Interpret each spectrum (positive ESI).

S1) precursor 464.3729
149.0239 2
74.0973 100 C4H12N+
57.0708 8 C4H9+
Assignment: Tentative composition C28H50NO4+. Estimated probability 0.78. Retention time: 3.5 min. Energy setting: 40.

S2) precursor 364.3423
347.3141 24
304.0733 21
301.7788 25
151.0975 65 C6H15O4+
89.0606 100
88.1131 49
57.0711 39 C4H9+
Assignment: Composition C20H46NO4+; not identified further. Likely class: Organooxygen compounds. Estimated probability 0.91. Retention time: 2.9 min. Energy setting: 40.

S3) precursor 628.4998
415.2519 10
329.3068 10 C20H41O3+
301.8092 14
301.7729 13
177.1125 18 C8H17O4+
133.0864 43 C6H13O3+
89.0605 100 C4H9O2+
85.1022 15 C6H13+
71.0864 20 C5H11+
57.0709 34 C4H9+
Assignment: Ion C32H70NO10+, likely [M+NH4]+ of C32H66O10; structure open. Estimated probability 0.94. Retention time: 2.8 min. Energy setting: 40.
Possible structures for C32H66O10 [M+NH4]+ (probability): CCCCCCCCCCCCCCOCCOCCOCCOCCOCCOCCOCCOCCOCCO: 0.50; not listed: 0.50

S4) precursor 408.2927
149.1325 16 C11H17+
136.0429 44 C4H10NO2S+
121.1016 25 C9H13+
109.1016 25 C8H13+
107.0861 21 C8H11+
95.0862 42 C7H11+
93.0705 21 C7H9+
81.0707 100 C6H9+
69.0707 24 C5H9+
67.0551 16 C5H7+
Assignment: Ion C24H42NO2S+, likely [M+H]+ of C24H41NO2S; structure open. Estimated probability 0.97. Retention time: 2.7 min. Energy setting: 40.
Possible structures for C24H41NO2S [M+H]+ (probability): COC(=O)C(N)CSCC=C(C)CCC=C(C)CCC=C(C)CCC=C(C)C: 0.37; COC(=O)C(CS)NCC=C(C)CCC=C(C)CCC=C(C)CCC=C(C)C: 0.04; COC(=O)C(N)CSC(C=C(C)CCC=C(C)C)CC=C(C)CCC=C(C)C: 0.03; not listed: 0.56

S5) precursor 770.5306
711.4616 6 C37H69NaO9P+ (C3H9N lost)
587.4657 12
184.0736 100
146.9820 11 C2H5NaO4P+
125.0002 19
86.0972 42 C5H12N+
71.0740 5
69.0708 4 C5H9+
60.0817 5 C3H10N+
55.0554 4
Assignment: Composition C40H78NNaO9P+; not identified further. Likely class: Glycerophospholipids. Another ion of the same compound would help confirm this. Estimated probability 0.94. Retention time: 3.4 min. Energy setting: 40.

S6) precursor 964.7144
301.8152 18
301.7749 20
177.1128 22 C8H17O4+
161.1187 12 C8H17O3+
133.0862 63 C6H13O3+
117.0919 22 C6H13O2+
89.0605 100 C4H9O2+
87.0450 17 C4H7O2+
85.1022 19 C6H13+
71.0867 24 C5H11+
Assignment: Ion C48H102NO17+, likely [M+NH4]+ of C48H98O17; structure open. Estimated probability 0.92. Retention time: 3.2 min. Energy setting: 40.
Possible structures for C48H98O17 [M+NH4]+ (probability): CCCCCCCCCCCCCCCCOCCOCCOCCOCCOCCOCCOCCOCCOCCOCCOCCOCCOCCOCCOCCOCCO: 0.30; not listed: 0.70

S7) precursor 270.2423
228.1957 76
211.1695 29
193.1588 47
175.1484 52 C13H19+ (C3H13NO2 lost)
109.1018 54 C8H13+
95.0862 100 C7H11+
83.0863 39 C6H11+
81.0708 56 C6H9+
67.0551 48 C5H7+
55.0551 34 C4H7+
Assignment: Composition C16H32NO2+; not identified further. Estimated probability 0.90. Retention time: 3.0 min. Energy setting: 40.

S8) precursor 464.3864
464.3874 100 precursor
301.7733 4
184.0736 28 C5H15NO4P+
125.0002 59 C2H6O4P+
102.1286 7 C6H16N+
98.9848 9 H4O4P+
88.1130 5 C5H14N+
86.0972 74 C5H12N+
71.0739 12
60.0817 18 C3H10N+
Assignment: Composition C25H55NO4P+; not identified further. Estimated probability 1.00. Retention time: 3.1 min. Energy setting: 40.

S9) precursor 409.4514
409.4523 100 precursor
353.3907 2 C23H49N2+ (C4H8 lost)
301.7780 5
203.1053 1
157.1703 4 C9H21N2+
130.1594 6 C8H20N+
101.1079 3 C5H13N2+
74.0971 2 C4H12N+
66.0169 2
57.0708 5 C4H9+
Assignment: Composition C27H57N2+; not identified further. Another ion of the same compound would help confirm this. Estimated probability 0.96. Retention time: 3.5 min. Energy setting: 40.

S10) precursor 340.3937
340.3943 100 precursor
301.7929 2
171.1502 1
154.1223 1
85.1012 1 C6H13+
85.0963 1
71.0864 2 C5H11+
60.0817 19 C3H10N+
58.0661 2 C3H8N+
57.0708 6 C4H9+
Assignment: Composition C23H50N+; not identified further. Likely class: Organonitrogen compounds. Estimated probability 1.00. Retention time: 3.2 min. Energy setting: 40.
Possible structures for C23H50N [M]+ (probability): Eicosyltrimethylammonium, CCCCCCCCCCCCCCCCCCCC[N+](C)(C)C: 0.30; CC(C)CCCC(C)CCCC(C)CCCC(C)CC[N+](C)(C)C: 0.04; not listed: 0.66

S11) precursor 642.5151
625.4917 8 C33H69O10+ (NH3 lost)
301.7961 17
299.2948 14
177.1122 23
133.0863 49 C6H13O3+
89.0605 100 C4H9O2+
85.1020 15 C6H13+
73.0657 10 C4H9O+
71.0864 35 C5H11+
57.0708 38 C4H9+
Assignment: Level 3: related to the [M+NH4]+ ion of Polidocanol, CCCCCCCCCCCCOCCOCCOCCOCCOCCOCCOCCOCCOCCO, with +C3H6 (+42.0470 Da). So [M+NH4]+ of C33H68O10. Probably C3H6 more (longer chain); the site is not known. The scaffold is a hypothesis. Retention time: 3.1 min. Energy setting: 40.

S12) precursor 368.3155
368.3156 39 precursor
350.3058 34
228.1960 27
175.1483 25 C13H19+
113.0605 37 C6H9O2+
109.1017 36 C8H13+
95.0862 54 C7H11+
81.0707 100 C6H9+
67.0552 53 C5H7+
55.0551 27 C4H7+
Assignment: Composition C22H42NO3+; not identified further. Estimated probability 0.98. Retention time: 3.0 min. Energy setting: 40.

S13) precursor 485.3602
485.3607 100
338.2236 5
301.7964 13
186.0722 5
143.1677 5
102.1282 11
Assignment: Unknown. Retention time: 2.9 min. Energy setting: 40.

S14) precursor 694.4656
694.4650 6 precursor
585.5049 3
411.7011 3
301.7881 5
184.0734 100 C9H12O4+•
125.0005 16 C2H6O4P+
98.9851 4
86.0972 29 C5H12N+
60.0816 8 C3H10N+
Assignment: [M]+ of PC 27:1;O2, C35H69NO10P. Estimated probability 0.94. Retention time: 2.9 min. Energy setting: 40.

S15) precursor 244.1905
181.1590 81 C12H21O+ (CH5NO2 lost)
163.1483 79 C12H19+ (CH7NO3 lost)
121.1017 31 C9H13+
107.0862 29 C8H11+
97.1019 71 C7H13+
95.0863 38 C7H11+
83.0863 90 C6H11+
81.0707 53 C6H9+
69.0708 72 C5H9+
55.0551 100 C4H7+
Assignment: Composition C13H26NO3+; not identified further. Estimated probability 1.00. Retention time: 3.1 min. Energy setting: 40.

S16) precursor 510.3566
369.3370 100
338.3420 17
301.7980 12
286.0925 24
89.0609 31
88.1128 22 C5H14N+
85.1022 18 C6H13+
71.0865 25 C5H11+
62.0610 21 C2H8NO+
57.0708 40 C4H9+
Assignment: Lipid: LPE 20:0 (C25H52NO7P, [M+H]+). Retention time: 3.2 min. Energy setting: 40.

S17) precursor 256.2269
221.1909 27 C15H25O+ (H2O + NH3 lost)
203.1805 35 C15H23+ (2 H2O + NH3 lost)
109.1018 39 C8H13+
97.1022 38 C7H13+
95.0861 100 C7H11+
83.0867 38 C6H11+
81.0708 75 C6H9+
69.0708 68 C5H9+
67.0551 55 C5H7+
55.0551 54 C4H7+
Assignment: Ion C15H30NO2+, likely [M+NH4]+ of C15H26O2; structure open. Estimated probability 0.86. Retention time: 3.0 min. Energy setting: 40.

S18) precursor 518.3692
381.3004 81
301.8113 10
301.7739 8
159.0654 100 C7H11O4+
95.0865 12 C7H11+
83.0864 9 C6H11+
81.0706 12 C6H9+
69.0710 11 C5H9+
67.0551 10 C5H7+
55.0552 9 C4H7+
Assignment: Ion C27H52NO8+, likely [M+NH4]+ of C27H48O8; structure open. Estimated probability 0.96. Retention time: 3.0 min. Energy setting: 40.
Possible structures for C27H48O8 [M+NH4]+ (probability): 2,3-diacetyloxypropyl 12-acetyloxyoctadecanoate, CCCCCCC(CCCCCCCCCCC(=O)OCC(COC(C)=O)OC(C)=O)OC(C)=O: 0.45; 1,3-diacetyloxypropan-2-yl 12-acetyloxyoctadecanoate, CCCCCCC(CCCCCCCCCCC(=O)OC(COC(C)=O)COC(C)=O)OC(C)=O: 0.07; CCCCCCCC(CCCCCCCCCC(=O)OCC(COC(C)=O)OC(C)=O)OC(C)=O: 0.06; 2,3-diacetyloxypropyl 9-acetyloxyoctadecanoate, CCCCCCCCCC(CCCCCCCC(=O)OCC(COC(C)=O)OC(C)=O)OC(C)=O: 0.04; 1,3-diacetyloxypropan-2-yl 10-acetyloxyoctadecanoate, CCCCCCCCC(CCCCCCCCC(=O)OC(COC(C)=O)COC(C)=O)OC(C)=O: 0.03; not listed: 0.35

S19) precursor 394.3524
377.3275 22 C21H45O5+ (NH3 lost)
301.7735 30
278.3323 15
195.1231 93 C8H19O5+
133.0869 40
96.9430 13
92.0761 13
89.0605 100
71.0866 14 C5H11+
57.0708 19 C4H9+
Assignment: Ion C21H48NO5+, likely [M+NH4]+ of C21H44O5; structure open. Estimated probability 0.91. Retention time: 2.4 min. Energy setting: 40.
Possible structures for C21H44O5 [M+NH4]+ (probability): 2-[2-[2-(2-tridecoxyethoxy)ethoxy]ethoxy]ethanol, CCCCCCCCCCCCCOCCOCCOCCOCCO: 0.16; CCCCCCCCCCCC(C)OCCOCCOCCOCCO (in silico): 0.03; not listed: 0.81

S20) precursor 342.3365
342.3368 41 precursor
311.2952 29 C20H39O2+ (CH5N lost)
301.8158 3
301.7754 3
81.0709 3
76.0766 40 C3H10NO+
71.0866 4
58.0660 100 C3H8N+
57.0710 7 C4H9+
56.0504 4
Assignment: Ion C21H44NO2+, likely [M+H]+ of C21H43NO2; structure open. Estimated probability 0.99. Retention time: 2.9 min. Energy setting: 40.
Possible structures for C21H43NO2 [M+H]+ (probability): N-(2-hydroxyethyl)-N-methyloctadecanamide, CCCCCCCCCCCCCCCCCC(=O)N(C)CCO: 0.07; 2-(methylamino)ethyl octadecanoate, CCCCCCCCCCCCCCCCCC(=O)OCCNC: 0.03; not listed: 0.90

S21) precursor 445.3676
445.3708 14 precursor
301.8001 8
165.0913 100 C10H13O2+
163.1124 12 C11H15O+
149.0964 15 C10H13O+
137.0960 11 C9H13O+
83.0863 9 C6H11+
81.0708 10 C6H9+
69.0709 15 C5H9+
55.0552 13 C4H7+
Assignment: Composition C29H49O3+; not identified further. Likely class: Prenol lipids. Estimated probability 1.00. Retention time: 2.9 min. Energy setting: 40.

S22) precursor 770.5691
711.4541 3
587.4650 7
184.0736 100 C5H15NO4P+
146.9817 6
125.0003 21 C2H6O4P+
98.9847 3
86.0972 39 C5H12N+
71.0738 5
69.0708 4
60.0817 6 C3H10N+
Assignment: Composition C43H81NO8P+; not identified further. Estimated probability 0.99. Retention time: 3.3 min. Energy setting: 40.

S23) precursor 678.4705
678.4709 7 precursor
184.0736 100 C5H15NO4P+
125.0001 18 C2H6O4P+
104.1075 2
98.9848 2
86.0972 27 C5H12N+
71.0739 3
60.0817 6 C3H10N+
Assignment: Composition C35H69NO9P+; not identified further. Estimated probability 0.98. Retention time: 3.1 min. Energy setting: 40.

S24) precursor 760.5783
301.7987 13
177.1123 25 C8H17O4+
133.0864 54 C6H13O3+
123.1175 10 C9H15+
89.0605 100 C4H9O2+
87.0450 15 C4H7O2+
85.1021 13 C6H13+
73.0476 10
71.0867 22 C5H11+
57.0709 26 C4H9+
Assignment: Ion C38H82NO13+, likely [M+NH4]+ of C38H78O13; structure open. Likely class: Organooxygen compounds. Estimated probability 0.94. Retention time: 2.7 min. Energy setting: 40.
Possible structures for C38H78O13 [M+NH4]+ (probability): CCCCCCCCCCCCCCOCCOCCOCCOCCOCCOCCOCCOCCOCCOCCOCCOCCO: 0.52; not listed: 0.48

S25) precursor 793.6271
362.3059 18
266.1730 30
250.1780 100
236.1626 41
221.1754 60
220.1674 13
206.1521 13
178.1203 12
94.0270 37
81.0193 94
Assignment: Unknown. Retention time: 3.1 min. Energy setting: 40.

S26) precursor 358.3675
358.3680 100 precursor
340.3571 5
301.7862 1
106.0868 5
102.0921 3
88.0765 13
85.1017 1 C6H13+
71.0862 3 C5H11+
70.0660 9
57.0708 6 C4H9+
Assignment: Composition C22H48NO2+; not identified further. Estimated probability 1.00. Retention time: 2.4 min. Energy setting: 40.

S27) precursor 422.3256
301.7773 4
167.0340 14 C8H7O4+
149.0236 100 C8H5O3+
71.0864 15 C5H11+
57.0708 11 C4H9+
Assignment: Ion C25H44NO4+, likely [M+NH4]+ of C25H40O4; structure open. Estimated probability 0.94. Retention time: 3.5 min. Energy setting: 40.

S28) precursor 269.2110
227.1643 26
209.1548 86 C13H21O2+ (C3H8O lost)
173.1320 39
163.1479 29
107.0862 38 C8H11+
95.0863 75 C7H11+
93.0706 33 C7H9+
81.0706 100 C6H9+
79.0551 32 C6H7+
67.0553 55 C5H7+
Assignment: Composition C16H29O3+; not identified further. Estimated probability 0.97. Retention time: 3.0 min. Energy setting: 40.

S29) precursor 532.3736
532.3760 42 precursor
473.3008 62
301.7780 14
146.9824 6 C2H5NaO4P+
104.1075 100 C5H14NO+
86.0971 27 C5H12N+
71.0739 6
Assignment: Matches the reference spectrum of LPC O-18:0: C26H56NO6P, ion [M+Na]+. Branching and the place of the chain on the backbone are not determined. Retention time: 2.7 min. Energy setting: 40.

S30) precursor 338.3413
338.3420 100 precursor
321.3159 22
301.7837 26
101.0606 25
97.1025 30 C7H13+
95.0862 25 C7H11+
83.0865 32 C6H11+
69.0707 59 C5H9+
57.0709 36 C4H9+
55.0552 31 C4H7+
Assignment: Composition C22H44NO+; not identified further. Estimated probability 1.00. Retention time: 2.4 min. Energy setting: 40.

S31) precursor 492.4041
102.1283 100
85.1019 17 C6H13+
60.0816 3
57.0708 3
Assignment: Tentative composition C30H54NO4+. Estimated probability 0.81. Retention time: 3.5 min. Energy setting: 40.

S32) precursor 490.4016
490.4027 100 precursor
301.8044 8
184.0735 27 C5H15NO4P+
125.0003 75 C2H6O4P+
98.9849 12 H4O4P+
86.0972 83 C5H12N+
77.9742 3
71.0739 13
60.0817 17 C3H10N+
56.0503 3 C3H6N+
Assignment: Composition C27H57NO4P+; not identified further. Estimated probability 0.98. Retention time: 3.2 min. Energy setting: 40.
Possible structures for C27H56NO4P [M+H]+ (probability): [(Z)-docos-13-enyl] 2-(trimethylazaniumyl)ethyl phosphate, CCCCCCCCC=CCCCCCCCCCCCCOP(=O)([O-])OCC[N+](C)(C)C: 0.16; not listed: 0.84

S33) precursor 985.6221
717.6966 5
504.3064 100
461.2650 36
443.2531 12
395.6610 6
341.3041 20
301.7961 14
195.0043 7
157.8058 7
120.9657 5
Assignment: Composition C46H96N2NaO14P2+; not identified further. Estimated probability 0.97. Retention time: 2.4 min. Energy setting: 40.

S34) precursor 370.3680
370.3685 46 precursor
339.3259 21
76.0766 36 C3H10NO+
71.0862 3 C5H11+
58.0661 100 C3H8N+
57.0708 6 C4H9+
56.0503 2
Assignment: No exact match. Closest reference: GABA-C20:0, CCCCCCCCCCCCCCCCCCCC(=O)NCCCC(=O)O ([M+H]+ 398.3629), shifted by -27.9949 (-CO). Formula C23H47NO2, [M+H]+. Treat the relationship as a lead only. Retention time: 3.4 min. Energy setting: 40.

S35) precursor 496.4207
479.3956 22 C26H55O7+ (NH3 lost)
301.7971 16
283.1755 47
184.0741 13
177.1128 19
133.0862 41
89.0605 100
85.1019 13 C6H13+
71.0864 27 C5H11+
57.0709 34 C4H9+
Assignment: Ion C26H58NO7+, likely [M+NH4]+ of C26H54O7; structure open. Estimated probability 0.97. Retention time: 2.8 min. Energy setting: 40.
Possible structures for C26H54O7 [M+NH4]+ (probability): 3,6,9,12,15,18-Hexaoxadotriacontan-1-ol, CCCCCCCCCCCCCCOCCOCCOCCOCCOCCOCCO: 0.55; not listed: 0.45

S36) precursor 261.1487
149.0237 100 C8H5O3+
126.0667 3
121.0292 8 C7H5O2+
71.0866 13 C5H11+
65.0395 10 C5H5+
60.0296 4
57.0708 19 C4H9+
Assignment: Composition C16H21O3+; not identified further. Likely class: Benzene and substituted derivatives. Estimated probability 1.00. Retention time: 3.5 min. Energy setting: 40.

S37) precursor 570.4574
409.9724 12
371.2299 46 C16H35O9+
301.8017 15
242.9481 13
177.1136 33 C8H17O4+
141.0606 12
133.0865 48 C6H13O3+
102.1279 15
89.0606 100 C4H9O2+
59.0615 14
Assignment: Ion C29H64NO9+, likely [M+NH4]+ of C29H60O9; structure open. Estimated probability 0.91. Retention time: 3.2 min. Energy setting: 40.
Possible structures for C29H60O9 [M+NH4]+ (probability): CCCCCCCCCCCC(C)OCCOCCOCCOCCOCCOCCOCCOCCO: 0.26; CCCCCCCCCCCCCOCCOCCOCCOCCOCCOCCOCCOCCO: 0.14; CCCCCCCCCCC(CC)OCCOCCOCCOCCOCCOCCOCCOCCO (in silico): 0.04; CCCCCCC(CCCCCC)OCCOCCOCCOCCOCCOCCOCCOCCO (in silico): 0.03; not listed: 0.53

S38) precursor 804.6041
301.8101 17
301.7759 15
277.8040 11
177.1129 25 C8H17O4+
133.0869 48 C6H13O3+
89.0604 100 C4H9O2+
87.0452 14 C4H7O2+
85.1021 18 C6H13+
71.0867 24 C5H11+
57.0710 34 C4H9+
Assignment: Ion C40H86NO14+, likely [M+NH4]+ of C40H82O14; structure open. Likely class: Organooxygen compounds. Estimated probability 0.92. Retention time: 2.7 min. Energy setting: 40.
Possible structures for C40H82O14 [M+NH4]+ (probability): CCCCCCCCCCCCCCOCCOCCOCCOCCOCCOCCOCCOCCOCCOCCOCCOCCOCCO: 0.51; not listed: 0.49

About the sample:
Source: Homo sapiens
Acquired on: Thermo Q Exactive HF hybrid Orbitrap
Strain: A549
Time: 4 days
Treatment: mock infection (DMEM only)
Material: A549 cells
Project: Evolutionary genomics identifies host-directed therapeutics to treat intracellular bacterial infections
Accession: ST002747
